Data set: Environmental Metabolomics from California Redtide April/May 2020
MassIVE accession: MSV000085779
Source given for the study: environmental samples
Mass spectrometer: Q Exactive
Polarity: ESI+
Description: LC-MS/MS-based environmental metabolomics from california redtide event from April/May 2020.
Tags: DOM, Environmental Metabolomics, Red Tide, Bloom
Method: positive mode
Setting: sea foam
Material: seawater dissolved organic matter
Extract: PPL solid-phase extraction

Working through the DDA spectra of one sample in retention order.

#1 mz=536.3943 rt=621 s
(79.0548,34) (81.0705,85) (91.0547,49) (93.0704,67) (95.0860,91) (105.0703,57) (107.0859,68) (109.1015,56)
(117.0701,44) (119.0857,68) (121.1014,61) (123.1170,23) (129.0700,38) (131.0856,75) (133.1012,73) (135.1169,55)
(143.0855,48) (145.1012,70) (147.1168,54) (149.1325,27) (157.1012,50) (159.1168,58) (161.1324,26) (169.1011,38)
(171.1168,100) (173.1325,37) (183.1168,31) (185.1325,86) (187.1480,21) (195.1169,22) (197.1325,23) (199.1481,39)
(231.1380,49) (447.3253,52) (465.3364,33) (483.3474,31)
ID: Composition C31H54NO6+; not identified further.
Peak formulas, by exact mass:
- 79.0548 C6H7+
- 81.0705 C6H9+
- 91.0547 C7H7+
- 93.0704 C7H9+
- 95.0860 C7H11+
- 105.0703 C8H9+
- 107.0859 C8H11+
- 109.1015 C8H13+
- 117.0701 C9H9+
- 119.0857 C9H11+
- 123.1170 C9H15+
- 129.0700 C10H9+
- 135.1169 C10H15+
- 143.0855 C11H11+
- 147.1168 C11H15+
- 149.1325 C11H17+
- 157.1012 C12H13+
- 159.1168 C12H15+
- 161.1324 C12H17+
- 169.1011 C13H13+
- 171.1168 C13H15+
- 173.1325 C13H17+
- 183.1168 C14H15+
- 185.1325 C14H17+
- 187.1480 C14H19+
- 195.1169 C15H15+
- 197.1325 C15H17+
- 199.1481 C15H19+
- 231.1380 C15H19O2+
- 447.3253 C31H43O2+ (loss of H11NO4)
- 465.3364 C31H45O3+ (loss of H9NO3)
- 483.3474 C31H47O4+ (loss of 2 H2O + NH3)

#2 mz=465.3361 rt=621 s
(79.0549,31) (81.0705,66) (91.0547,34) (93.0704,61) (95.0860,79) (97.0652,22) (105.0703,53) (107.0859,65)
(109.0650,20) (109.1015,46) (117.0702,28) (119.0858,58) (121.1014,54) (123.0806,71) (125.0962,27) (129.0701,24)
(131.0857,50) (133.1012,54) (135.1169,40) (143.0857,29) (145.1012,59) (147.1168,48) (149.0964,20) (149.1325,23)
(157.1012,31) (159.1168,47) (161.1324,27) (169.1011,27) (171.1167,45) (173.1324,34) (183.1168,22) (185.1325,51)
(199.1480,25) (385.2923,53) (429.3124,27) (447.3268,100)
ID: Level 3: related to the [M+H-H2O]+ ion of enoxolone, CC1(C(=O)O)CCC2(C)CCC3(C)C(=CC(=O)C4C5(C)CCC(O)C(C)(C)C5CCC43C)C2C1, with +C (+12.0000 Da). Ion formula C31H45O3+. The link is tentative. Co-elutes with 1, which gives this ion as a fragment: possibly formed in the source.
Peak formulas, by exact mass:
- 79.0549 C6H7+
- 81.0705 C6H9+
- 91.0547 C7H7+
- 93.0704 C7H9+
- 95.0860 C7H11+
- 105.0703 C8H9+
- 107.0859 C8H11+
- 109.0650 C7H9O+
- 109.1015 C8H13+
- 117.0702 C9H9+
- 119.0858 C9H11+
- 135.1169 C10H15+
- 143.0857 C11H11+
- 147.1168 C11H15+
- 149.0964 C10H13O+
- 149.1325 C11H17+
- 157.1012 C12H13+
- 159.1168 C12H15+
- 161.1324 C12H17+
- 169.1011 C13H13+
- 171.1167 C13H15+
- 173.1324 C13H17+
- 183.1168 C14H15+
- 185.1325 C14H17+
- 199.1480 C15H19+
- 447.3268 C31H43O2+ (loss of H2O)

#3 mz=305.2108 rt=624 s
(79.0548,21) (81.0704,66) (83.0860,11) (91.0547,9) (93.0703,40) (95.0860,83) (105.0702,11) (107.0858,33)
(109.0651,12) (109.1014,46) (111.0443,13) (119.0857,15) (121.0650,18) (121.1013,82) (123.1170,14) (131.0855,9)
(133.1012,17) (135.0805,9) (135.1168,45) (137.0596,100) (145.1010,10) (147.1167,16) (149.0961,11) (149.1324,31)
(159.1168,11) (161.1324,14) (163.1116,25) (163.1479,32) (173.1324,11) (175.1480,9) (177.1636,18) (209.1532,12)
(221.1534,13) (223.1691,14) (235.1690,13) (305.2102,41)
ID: Composition C19H29O3+; not identified further.
Peak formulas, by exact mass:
- 79.0548 C6H7+
- 81.0704 C6H9+
- 83.0860 C6H11+
- 91.0547 C7H7+
- 93.0703 C7H9+
- 95.0860 C7H11+
- 105.0702 C8H9+
- 107.0858 C8H11+
- 109.0651 C7H9O+
- 109.1014 C8H13+
- 111.0443 C6H7O2+
- 119.0857 C9H11+
- 121.0650 C8H9O+
- 123.1170 C9H15+
- 135.0805 C9H11O+
- 135.1168 C10H15+
- 137.0596 C8H9O2+
- 147.1167 C11H15+
- 149.0961 C10H13O+
- 149.1324 C11H17+
- 159.1168 C12H15+
- 161.1324 C12H17+
- 163.1116 C11H15O+
- 163.1479 C12H19+
- 173.1324 C13H17+
- 175.1480 C13H19+
- 177.1636 C13H21+
- 209.1532 C13H21O2+ (loss of C6H8O)
- 221.1534 C14H21O2+ (loss of C5H8O)
- 223.1691 C14H23O2+ (loss of C5H6O)
- 235.1690 C15H23O2+ (loss of C4H6O)
- 305.2102 C19H29O3+ precursor
